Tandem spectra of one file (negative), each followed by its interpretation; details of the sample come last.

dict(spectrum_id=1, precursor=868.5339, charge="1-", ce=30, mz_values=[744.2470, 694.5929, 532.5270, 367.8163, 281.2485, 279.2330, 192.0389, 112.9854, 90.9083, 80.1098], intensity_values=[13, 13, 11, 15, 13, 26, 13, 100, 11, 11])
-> The ion is C44H80NNaO12P-. This ion alone may not settle the call. RT 652 s.
Annotated peaks: 281.2485 C18H33O2-; 279.2330 C18H31O2-; 112.9854 C2H2NaO4-

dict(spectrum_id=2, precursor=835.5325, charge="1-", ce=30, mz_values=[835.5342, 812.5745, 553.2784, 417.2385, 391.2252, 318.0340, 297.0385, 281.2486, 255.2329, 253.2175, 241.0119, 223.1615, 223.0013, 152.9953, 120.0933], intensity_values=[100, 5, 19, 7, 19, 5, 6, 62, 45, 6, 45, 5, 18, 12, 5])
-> Fragments are those of a phosphatidylinositol. Mass fits PI 16:0_18:1, C43H81O13P, as [M-H]-. RT 644 s.
Annotated peaks: 835.5342 C43H80O13P- (precursor); 553.2784 C25H46O11P-; 417.2385 C21H38O6P-; 391.2252 C19H36O6P-; 281.2486 C18H33O2-; 255.2329 C16H31O2-; 253.2175 C16H29O2-; 241.0119 C6H10O8P-; 223.0013 C6H8O7P-; 152.9953 C3H6O5P-

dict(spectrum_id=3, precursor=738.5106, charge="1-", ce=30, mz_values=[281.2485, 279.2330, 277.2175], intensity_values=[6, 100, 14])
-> Lipid: PE 18:2_18:2 (C41H74NO8P, [M-H]-). Double-bond positions are not determined. RT 649 s.
Annotated peaks: 281.2485 C18H33O2-; 279.2330 C18H31O2-; 277.2175 C18H29O2-

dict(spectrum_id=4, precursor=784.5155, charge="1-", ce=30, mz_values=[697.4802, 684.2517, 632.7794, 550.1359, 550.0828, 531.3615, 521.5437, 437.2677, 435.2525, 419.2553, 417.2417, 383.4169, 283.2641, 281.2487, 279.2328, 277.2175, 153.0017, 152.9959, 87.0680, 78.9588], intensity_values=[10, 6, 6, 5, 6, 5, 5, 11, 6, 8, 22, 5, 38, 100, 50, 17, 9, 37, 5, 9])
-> Lipid: PS 36:3 (C42H76NO10P, [M-H]-). RT 648 s.
Annotated peaks: 697.4802 C39H70O8P-; 531.3615 C32H52O4P-; 437.2677 C21H42O7P-; 435.2525 C21H40O7P-; 419.2553 C21H40O6P-; 283.2641 C18H35O2-; 281.2487 C18H33O2-; 279.2328 C18H31O2-; 277.2175 C18H29O2-; 152.9959 C3H6O5P-; 78.9588 O3P-

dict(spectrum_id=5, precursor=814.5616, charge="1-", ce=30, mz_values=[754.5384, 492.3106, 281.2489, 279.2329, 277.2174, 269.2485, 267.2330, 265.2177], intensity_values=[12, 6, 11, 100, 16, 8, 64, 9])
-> Level 3: PC 17:1_18:2 | C43H80NO8P | [M+HCOO]-. RT 657 s.
Annotated peaks: 754.5384 C42H77NO8P-; 492.3106 C24H47NO7P-; 281.2489 C18H33O2-; 279.2329 C18H31O2-; 277.2174 C18H29O2-; 269.2485 C17H33O2-; 267.2330 C17H31O2-; 265.2177 C17H29O2-

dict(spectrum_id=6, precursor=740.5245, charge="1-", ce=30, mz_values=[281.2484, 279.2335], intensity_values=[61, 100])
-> phosphatidylethanolamine; PE 18:1_18:2; C41H76NO8P; [M-H]-. RT 656 s.
Annotated peaks: 281.2484 C18H33O2-; 279.2335 C18H31O2-

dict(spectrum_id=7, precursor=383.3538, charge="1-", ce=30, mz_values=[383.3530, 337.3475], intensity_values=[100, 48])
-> The ion is C24H47O3-. Class: Fatty Acyls. RT 653 s.
Annotated peaks: 383.3530 C24H47O3- (precursor); 337.3475 C23H45O-

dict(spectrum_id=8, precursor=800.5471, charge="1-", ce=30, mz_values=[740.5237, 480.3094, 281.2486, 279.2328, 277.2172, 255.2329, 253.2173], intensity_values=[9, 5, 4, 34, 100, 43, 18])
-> phosphatidylcholine; PC 34:3; C42H78NO8P; [M+HCOO]-. RT 653 s.
Annotated peaks: 740.5237 C41H75NO8P-; 480.3094 C23H47NO7P-; 281.2486 C18H33O2-; 279.2328 C18H31O2-; 277.2172 C18H29O2-; 255.2329 C16H31O2-; 253.2173 C16H29O2-

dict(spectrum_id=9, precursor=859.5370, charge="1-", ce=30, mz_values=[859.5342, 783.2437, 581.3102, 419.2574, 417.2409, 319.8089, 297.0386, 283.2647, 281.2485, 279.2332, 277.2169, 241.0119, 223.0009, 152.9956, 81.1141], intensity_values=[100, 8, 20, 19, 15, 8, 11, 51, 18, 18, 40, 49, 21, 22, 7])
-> [M-H]- of PI 36:3, C45H81O13P (rule-based lipid annotation). RT 648 s.
Annotated peaks: 859.5342 C45H80O13P- (precursor); 581.3102 C27H50O11P-; 283.2647 C18H35O2-; 281.2485 C18H33O2-; 279.2332 C18H31O2-; 277.2169 C18H29O2-; 241.0119 C6H10O8P-; 223.0009 C6H8O7P-; 152.9956 C3H6O5P-

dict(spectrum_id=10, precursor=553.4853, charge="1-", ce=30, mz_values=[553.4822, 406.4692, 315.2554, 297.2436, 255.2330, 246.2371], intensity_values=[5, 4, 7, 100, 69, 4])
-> The ion is C34H65O5-. Class: Fatty Acyls. RT 652 s.
Annotated peaks: 553.4822 C34H65O5- (precursor); 315.2554 C18H35O4-; 297.2436 C18H33O3-; 255.2330 C16H31O2-

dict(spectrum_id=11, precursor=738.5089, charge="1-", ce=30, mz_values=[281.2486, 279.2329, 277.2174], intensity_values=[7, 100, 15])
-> Lipid: PE 18:2_18:2 (C41H74NO8P, [M-H]-). RT 656 s.
Annotated peaks: 281.2486 C18H33O2-; 279.2329 C18H31O2-; 277.2174 C18H29O2-

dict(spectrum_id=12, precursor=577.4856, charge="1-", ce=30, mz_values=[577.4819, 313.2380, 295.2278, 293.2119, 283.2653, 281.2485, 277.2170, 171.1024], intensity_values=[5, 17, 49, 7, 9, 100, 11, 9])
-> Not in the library, but it fragments like *OC(C=CCC=CCCCCC)CCCCCCC(=O)O with * = one 18:1 acyl chain offset by +18.0106 = +H2O. Ion formula C36H65O5-. Most simply water added: a hydrated form, or a less dehydrated ion of the same compound, position undetermined. Treat the relationship as a lead only. RT 648 s.
Annotated peaks: 577.4819 C36H65O5- (precursor); 313.2380 C18H33O4-; 295.2278 C18H31O3-; 283.2653 C18H35O2-; 281.2485 C18H33O2-; 277.2170 C18H29O2-

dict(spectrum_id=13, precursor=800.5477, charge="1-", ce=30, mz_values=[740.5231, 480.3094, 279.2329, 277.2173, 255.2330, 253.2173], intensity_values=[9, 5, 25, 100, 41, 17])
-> Fragments are those of a phosphatidylcholine. Mass fits PC 34:3, C42H78NO8P, as [M+HCOO]-. Only the total of carbons and double bonds is known. RT 646 s.
Annotated peaks: 740.5231 C41H75NO8P-; 480.3094 C23H47NO7P-; 279.2329 C18H31O2-; 277.2173 C18H29O2-; 255.2330 C16H31O2-; 253.2173 C16H29O2-

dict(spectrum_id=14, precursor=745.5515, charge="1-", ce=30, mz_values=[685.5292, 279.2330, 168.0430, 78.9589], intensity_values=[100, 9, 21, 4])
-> Fragments are those of a sphingomyelin. Mass fits SM 34:2;O2, C39H77N2O6P, as [M+HCOO]-. RT 651 s.
Annotated peaks: 685.5292 C38H74N2O6P-; 279.2330 C18H31O2-; 168.0430 C4H11NO4P-; 78.9589 O3P-

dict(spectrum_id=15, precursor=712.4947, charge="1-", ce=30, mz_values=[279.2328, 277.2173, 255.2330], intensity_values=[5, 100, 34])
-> Lipid: PE 16:0_18:3 (C39H72NO8P, [M-H]-). RT 645 s.
Annotated peaks: 279.2328 C18H31O2-; 277.2173 C18H29O2-; 255.2330 C16H31O2-

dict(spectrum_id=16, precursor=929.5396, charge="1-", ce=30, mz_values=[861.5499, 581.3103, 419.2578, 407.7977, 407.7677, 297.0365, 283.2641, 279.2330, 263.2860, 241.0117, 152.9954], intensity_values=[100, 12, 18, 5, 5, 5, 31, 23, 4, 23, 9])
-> Lipid PI 36:2 (C45H83O13P, [M-H+HCOONa]-); chains and positions are not fixed. This ion alone may not settle the call. RT 648 s.
Annotated peaks: 283.2641 C18H35O2-; 279.2330 C18H31O2-

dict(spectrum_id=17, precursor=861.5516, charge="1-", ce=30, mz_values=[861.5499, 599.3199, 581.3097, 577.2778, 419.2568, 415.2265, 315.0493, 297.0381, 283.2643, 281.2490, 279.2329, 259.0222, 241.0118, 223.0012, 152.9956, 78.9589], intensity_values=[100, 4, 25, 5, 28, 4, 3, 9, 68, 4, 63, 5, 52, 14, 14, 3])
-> Level 3: PI 18:0_18:2 | C45H83O13P | [M-H]-. RT 654 s.
Annotated peaks: 861.5499 C45H82O13P- (precursor); 599.3199 C27H52O12P-; 581.3097 C27H50O11P-; 577.2778 C27H46O11P-; 297.0381 C9H14O9P-; 283.2643 C18H35O2-; 281.2490 C18H33O2-; 279.2329 C18H31O2-; 259.0222 C6H12O9P-; 241.0118 C6H10O8P-; 223.0012 C6H8O7P-; 152.9956 C3H6O5P-; 78.9589 O3P-

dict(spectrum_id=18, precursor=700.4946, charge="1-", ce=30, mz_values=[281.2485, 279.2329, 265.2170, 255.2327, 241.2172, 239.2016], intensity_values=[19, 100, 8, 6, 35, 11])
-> phosphatidylethanolamine; PE 15:0_18:2; C38H72NO8P; [M-H]-. RT 646 s.
Annotated peaks: 281.2485 C18H33O2-; 279.2329 C18H31O2-; 265.2170 C17H29O2-; 255.2327 C16H31O2-; 241.2172 C15H29O2-; 239.2016 C15H27O2-

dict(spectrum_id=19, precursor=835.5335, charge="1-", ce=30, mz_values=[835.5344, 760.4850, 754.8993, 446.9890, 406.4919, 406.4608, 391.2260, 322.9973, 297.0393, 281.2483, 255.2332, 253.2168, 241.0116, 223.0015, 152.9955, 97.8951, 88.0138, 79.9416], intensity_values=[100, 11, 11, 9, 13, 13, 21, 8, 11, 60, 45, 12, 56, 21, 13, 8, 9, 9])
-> [M-H]- of PI 16:0_18:1, C43H81O13P (rule-based lipid annotation). RT 651 s.
Annotated peaks: 835.5344 C43H80O13P- (precursor); 760.4850 C40H73O11P-•; 281.2483 C18H33O2-; 255.2332 C16H31O2-; 253.2168 C16H29O2-; 241.0116 C6H10O8P-; 223.0015 C6H8O7P-; 152.9955 C3H6O5P-

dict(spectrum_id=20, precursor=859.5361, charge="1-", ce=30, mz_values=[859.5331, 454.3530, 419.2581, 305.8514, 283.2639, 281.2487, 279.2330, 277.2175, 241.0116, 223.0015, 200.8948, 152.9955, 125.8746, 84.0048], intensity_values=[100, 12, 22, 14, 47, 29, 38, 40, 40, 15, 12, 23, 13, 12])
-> Lipid: PI 36:3 (C45H81O13P, [M-H]-). RT 656 s.
Annotated peaks: 859.5331 C45H80O13P- (precursor); 283.2639 C18H35O2-; 281.2487 C18H33O2-; 279.2330 C18H31O2-; 277.2175 C18H29O2-; 241.0116 C6H10O8P-; 223.0015 C6H8O7P-; 152.9955 C3H6O5P-

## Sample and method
Source: Helicoverpa armigera
MS platform: Thermo Fusion Tribrid Orbitrap
Run details: method: negative mode; time: early response (0.5-6 h); material: whole larvae; medium: artificial diet; treatment: artificial diet with rCanPI-7 protease inhibitor; chromatography: Reversed phase; ACQUITY UPLC HSS T3 (100 x 2.1mm,1.8um)
Project: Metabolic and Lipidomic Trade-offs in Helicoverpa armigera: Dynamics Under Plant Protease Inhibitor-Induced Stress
